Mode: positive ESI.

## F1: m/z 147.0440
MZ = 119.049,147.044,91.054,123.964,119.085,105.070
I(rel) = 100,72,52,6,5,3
label = C8H7O+ (CO lost),precursor,C7H7+ (C2O2 lost),-,-,-
Best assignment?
The ion is C9H7O2+. Confidence 1.00. RT 9.0 min.

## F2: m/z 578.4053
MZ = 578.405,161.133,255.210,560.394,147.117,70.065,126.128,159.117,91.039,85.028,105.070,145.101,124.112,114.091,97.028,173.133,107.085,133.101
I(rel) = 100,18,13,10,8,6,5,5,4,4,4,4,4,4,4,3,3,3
label = precursor,C12H17+,C19H27+,C33H54NO6+ (H2O lost),C11H15+,C4H8N+,C8H16N+,C12H15+,C3H7O3+,C4H5O2+,C8H9+,C11H13+,C8H14N+,C6H12NO+,C5H5O2+,C13H17+,C8H11+,C10H13+
Which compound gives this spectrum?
The ion is C33H56NO7+. Class: Steroids and steroid derivatives. Confidence 1.00. RT 9.0 min.

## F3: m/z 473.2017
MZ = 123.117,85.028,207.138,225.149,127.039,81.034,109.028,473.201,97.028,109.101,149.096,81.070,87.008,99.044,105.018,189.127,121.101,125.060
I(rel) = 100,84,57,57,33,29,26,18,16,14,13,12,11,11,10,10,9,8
label = C9H15+,C4H5O2+,C13H19O2+,C13H21O3+,C6H7O3+,C5H5O+,C6H5O2+,precursor,C5H5O2+,C8H13+,C10H13O+,C6H9+,C3H3O3+,C5H7O2+,C3H5O4+,C13H17O+,C9H13+,C7H9O2+
Identity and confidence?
Likely formula C22H32O11 ([M+H]+, ion C22H33O11+). Confidence 0.94. RT 8.9 min.

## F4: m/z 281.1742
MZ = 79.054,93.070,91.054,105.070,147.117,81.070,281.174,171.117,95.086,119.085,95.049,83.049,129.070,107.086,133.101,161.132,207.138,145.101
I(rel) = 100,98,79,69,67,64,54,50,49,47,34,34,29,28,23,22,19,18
label = C6H7+,C7H9+,C7H7+,C8H9+,C11H15+,C6H9+,precursor,C13H15+,C7H11+,C9H11+,C6H7O+,C5H7O+,C10H9+,C8H11+,C10H13+,C12H17+,C13H19O2+ (C3H6O2 lost),C11H13+
Which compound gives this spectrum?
The ion is C16H25O4+. Confidence 1.00. RT 9.0 min.

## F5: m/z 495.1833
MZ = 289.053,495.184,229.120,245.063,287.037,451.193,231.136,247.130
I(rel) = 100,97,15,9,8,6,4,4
label = C9H14NaO9+,precursor,C13H18NaO2+,C8H14NaO7+,C9H12NaO9+,C21H32NaO9+ (CO2 lost),C13H20NaO2+,C13H20NaO3+
What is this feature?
Likely formula C22H32O11 ([M+Na]+, ion C22H32NaO11+). Class: Prenol lipids. Confidence 0.99. RT 8.9 min.

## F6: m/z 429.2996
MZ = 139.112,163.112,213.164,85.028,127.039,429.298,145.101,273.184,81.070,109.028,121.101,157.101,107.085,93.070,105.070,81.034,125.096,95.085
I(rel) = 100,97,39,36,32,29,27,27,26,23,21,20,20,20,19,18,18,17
label = C9H15O+,C11H15O+,C16H21+,C4H5O2+,C6H7O3+,precursor,C11H13+,C18H25O2+,C6H9+,C6H5O2+,C9H13+,C12H13+,C8H11+,C7H9+,C8H9+,C5H5O+,C8H13O+,C7H11+
Best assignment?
Formula only (level 4): ion C27H41O4+; adduct uncertain. RT 8.9 min.

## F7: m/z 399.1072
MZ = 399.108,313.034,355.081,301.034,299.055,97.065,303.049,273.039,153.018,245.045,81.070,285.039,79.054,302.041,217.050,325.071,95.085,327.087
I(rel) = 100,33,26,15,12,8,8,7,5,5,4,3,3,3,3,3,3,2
label = precursor,C16H9O7+ (C5H10O lost),C19H15O7+ (C2H4O lost),C15H9O7+ (C6H10O lost),C16H11O6+,C6H9O+,C15H11O7+ (C6H8O lost),C14H9O6+,C7H5O4+,C13H9O5+,C6H9+,C15H9O6+,C6H7+,-,C12H9O4+,C18H13O6+ (C3H6O2 lost),C7H11+,C18H15O6+ (C3H4O2 lost)
Identity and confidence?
The ion is C21H19O8+. Confidence 0.94. RT 9.1 min.

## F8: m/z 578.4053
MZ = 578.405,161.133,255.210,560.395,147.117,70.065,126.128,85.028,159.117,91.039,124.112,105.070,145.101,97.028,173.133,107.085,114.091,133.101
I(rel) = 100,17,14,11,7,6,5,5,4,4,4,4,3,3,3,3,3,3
label = precursor,C12H17+,C19H27+,C33H54NO6+ (H2O lost),C11H15+,C4H8N+,C8H16N+,C4H5O2+,C12H15+,C3H7O3+,C8H14N+,C8H9+,C11H13+,C5H5O2+,C13H17+,C8H11+,C6H12NO+,C10H13+
Identity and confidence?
The ion is C33H56NO7+. Class: Steroids and steroid derivatives. Confidence 1.00. RT 9.1 min.

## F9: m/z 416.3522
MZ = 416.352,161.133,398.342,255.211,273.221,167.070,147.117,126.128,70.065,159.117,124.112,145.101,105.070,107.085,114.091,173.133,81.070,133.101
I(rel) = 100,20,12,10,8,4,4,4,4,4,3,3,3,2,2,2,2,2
label = precursor,C12H17+,C27H44NO+ (H2O lost),C19H27+,C19H29O+,-,C11H15+,C8H16N+,C4H8N+,C12H15+,C8H14N+,C11H13+,C8H9+,C8H11+,C6H12NO+,C13H17+,C6H9+,C10H13+
What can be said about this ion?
C27H45NO2, seen as [M+H]+. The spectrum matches Tomatidine, CC1CCC2(NC1)OC1CC3C4CCC5CC(O)CCC5(C)C4CCC3(C)C1C2C (MSI level 2). Belongs to Steroids and steroid derivatives. RT 9.1 min.

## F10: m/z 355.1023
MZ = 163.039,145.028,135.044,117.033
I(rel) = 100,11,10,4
label = C9H7O3+,C9H5O2+,C8H7O2+,C8H5O+
What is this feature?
Neutral formula C16H18O9 ([M+H]+); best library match Chlorogenic Acid, SMILES O=C(C=Cc1ccc(O)c(O)c1)OC1CC(O)(C(=O)O)CC(O)C1O. Could also be Cryptochlorogenic acid (O=C(C=Cc1ccc(O)c(O)c1)OC1C(O)CC(O)(C(=O)O)CC1O). Compound class: Organic oxygen compounds > Organooxygen compounds. RT 8.9 min.

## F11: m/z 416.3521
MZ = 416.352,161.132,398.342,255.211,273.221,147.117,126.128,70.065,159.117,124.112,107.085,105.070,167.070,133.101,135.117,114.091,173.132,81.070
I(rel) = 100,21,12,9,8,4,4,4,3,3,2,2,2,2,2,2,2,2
label = precursor,C12H17+,C27H44NO+ (H2O lost),C19H27+,C19H29O+,C11H15+,C8H16N+,C4H8N+,C12H15+,C8H14N+,C8H11+,C8H9+,-,C10H13+,C10H15+,C6H12NO+,C13H17+,C6H9+
Annotation?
C27H45NO2, seen as [M+H]+. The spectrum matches Tomatidine, CC1CCC2(NC1)OC1CC3C4CCC5CC(O)CCC5(C)C4CCC3(C)C1C2C (MSI level 2). Class: Steroids and steroid derivatives. RT 9.0 min.

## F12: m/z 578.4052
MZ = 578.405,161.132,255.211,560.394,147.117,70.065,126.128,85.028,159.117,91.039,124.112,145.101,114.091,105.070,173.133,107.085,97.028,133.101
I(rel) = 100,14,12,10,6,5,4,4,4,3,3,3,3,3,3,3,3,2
label = precursor,C12H17+,C19H27+,C33H54NO6+ (H2O lost),C11H15+,C4H8N+,C8H16N+,C4H5O2+,C12H15+,C3H7O3+,C8H14N+,C11H13+,C6H12NO+,C8H9+,C13H17+,C8H11+,C5H5O2+,C10H13+
What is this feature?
The ion is C33H56NO7+. Class: Steroids and steroid derivatives. Confidence 1.00. RT 8.8 min.

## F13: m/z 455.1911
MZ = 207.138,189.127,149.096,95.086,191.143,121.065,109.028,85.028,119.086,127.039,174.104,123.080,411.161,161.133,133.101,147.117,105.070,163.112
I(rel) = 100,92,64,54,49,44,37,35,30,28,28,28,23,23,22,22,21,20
label = C13H19O2+,C13H17O+,C10H13O+,C7H11+,C13H19O+,C8H9O+,C6H5O2+,C4H5O2+,C9H11+,C6H7O3+,C12H14O+•,C8H11O+,-,C12H17+,C10H13+,C11H15+,C8H9+,C11H15O+
Best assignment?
The ion is C22H31O10+. Confidence 0.98. RT 9.1 min.

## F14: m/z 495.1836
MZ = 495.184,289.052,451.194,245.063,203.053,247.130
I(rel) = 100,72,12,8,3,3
label = precursor,C9H14NaO9+,C21H32NaO9+ (CO2 lost),C8H14NaO7+,C6H12NaO6+,-
Which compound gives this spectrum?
Likely formula C22H32O11 ([M+Na]+, ion C22H32NaO11+). Class: Prenol lipids. Confidence 0.98. RT 9.0 min.

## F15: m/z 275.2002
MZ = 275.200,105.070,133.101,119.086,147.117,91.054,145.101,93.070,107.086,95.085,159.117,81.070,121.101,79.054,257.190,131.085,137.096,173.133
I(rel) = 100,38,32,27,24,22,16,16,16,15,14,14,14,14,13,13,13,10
label = precursor,C8H9+,C10H13+,C9H11+,C11H15+,C7H7+,C11H13+,C7H9+,C8H11+,C7H11+,C12H15+,C6H9+,C9H13+,C6H7+,C18H25O+ (H2O lost),C10H11+,C9H13O+,C13H17+
What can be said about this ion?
The ion is C18H27O2+. Class: Fatty Acyls. Confidence 1.00. RT 9.1 min.

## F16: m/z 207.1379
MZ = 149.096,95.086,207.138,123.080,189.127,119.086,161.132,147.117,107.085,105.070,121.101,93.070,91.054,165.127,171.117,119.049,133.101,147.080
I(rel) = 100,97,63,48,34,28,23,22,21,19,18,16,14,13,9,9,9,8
label = C10H13O+ (C3H6O lost),C7H11+,precursor,C8H11O+ (C5H8O lost),C13H17O+ (H2O lost),C9H11+ (C4H8O2 lost),C12H17+ (CH2O2 lost),C11H15+ (C2H4O2 lost),C8H11+,C8H9+,C9H13+ (C4H6O2 lost),C7H9+,C7H7+,C11H17O+ (C2H2O lost),C13H15+ (2 H2O lost),C8H7O+ (C5H12O lost),C10H13+ (C3H6O2 lost),C10H11O+ (C3H8O lost)
Best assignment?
The ion is C13H19O2+. Confidence 1.00. RT 9.0 min.

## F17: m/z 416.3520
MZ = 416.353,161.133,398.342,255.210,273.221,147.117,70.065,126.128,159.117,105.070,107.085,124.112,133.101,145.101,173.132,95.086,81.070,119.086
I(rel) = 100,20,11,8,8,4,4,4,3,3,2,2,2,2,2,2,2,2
label = precursor,C12H17+,C27H44NO+ (H2O lost),C19H27+,C19H29O+,C11H15+,C4H8N+,C8H16N+,C12H15+,C8H9+,C8H11+,C8H14N+,C10H13+,C11H13+,C13H17+,C7H11+,C6H9+,C9H11+
What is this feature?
Neutral formula C27H45NO2 ([M+H]+); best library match Tomatidine, SMILES CC1CCC2(NC1)OC1CC3C4CCC5CC(O)CCC5(C)C4CCC3(C)C1C2C. Regioisomers cannot be ruled out by MS2. (Lipids and lipid-like molecules > Steroids and steroid derivatives). RT 8.9 min.

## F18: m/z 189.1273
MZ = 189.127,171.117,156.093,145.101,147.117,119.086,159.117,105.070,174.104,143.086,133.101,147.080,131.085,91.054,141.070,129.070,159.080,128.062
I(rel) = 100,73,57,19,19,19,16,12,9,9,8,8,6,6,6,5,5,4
label = precursor,C13H15+ (H2O lost),C12H12+•,C11H13+ (C2H4O lost),C11H15+ (C2H2O lost),C9H11+ (C4H6O lost),C12H15+ (CH2O lost),C8H9+ (C5H8O lost),C12H14O+•,C11H11+ (C2H6O lost),C10H13+ (C3H4O lost),C10H11O+ (C3H6 lost),C10H11+ (C3H6O lost),C7H7+ (C6H10O lost),C11H9+ (C2H8O lost),C10H9+ (C3H8O lost),C11H11O+ (C2H6 lost),-
Annotation?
The ion is C13H17O+. Confidence 1.00. RT 9.0 min.

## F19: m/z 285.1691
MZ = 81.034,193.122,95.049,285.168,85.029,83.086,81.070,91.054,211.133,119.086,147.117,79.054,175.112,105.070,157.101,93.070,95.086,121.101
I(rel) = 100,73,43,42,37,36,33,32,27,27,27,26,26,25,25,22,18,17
label = C5H5O+,C12H17O2+ (C3H8O3 lost),C6H7O+,precursor,C4H5O2+,C6H11+,C6H9+,C7H7+,C12H19O3+ (C3H6O2 lost),C9H11+,C11H15+,C6H7+,C12H15O+,C8H9+,C12H13+,C7H9+,C7H11+,C9H13+
Which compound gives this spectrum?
The ion is C15H25O5+. Class: Fatty Acyls. Confidence 1.00. RT 8.9 min.

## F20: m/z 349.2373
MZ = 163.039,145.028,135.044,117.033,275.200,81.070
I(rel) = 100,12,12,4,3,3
label = C9H7O3+,C9H5O2+,C8H7O2+,-,-,-
Annotation?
Likely formula C21H32O4 ([M+H]+, ion C21H33O4+). Confidence 0.92. RT 9.0 min.
Ranked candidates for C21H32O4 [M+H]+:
- dodecyl (E)-3-(3,4-dihydroxyphenyl)prop-2-enoate, CCCCCCCCCCCCOC(=O)C=Cc1ccc(O)c(O)c1: 48%
- none of these: 52%

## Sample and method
Sample origin: Solanum lycopersicum
Instrument: Q Exactive
Extract: methanol-water (1:1)
Method: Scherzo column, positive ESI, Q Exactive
Material: Leaves
Data set: Tomato Endophyte Positive Mode
MassIVE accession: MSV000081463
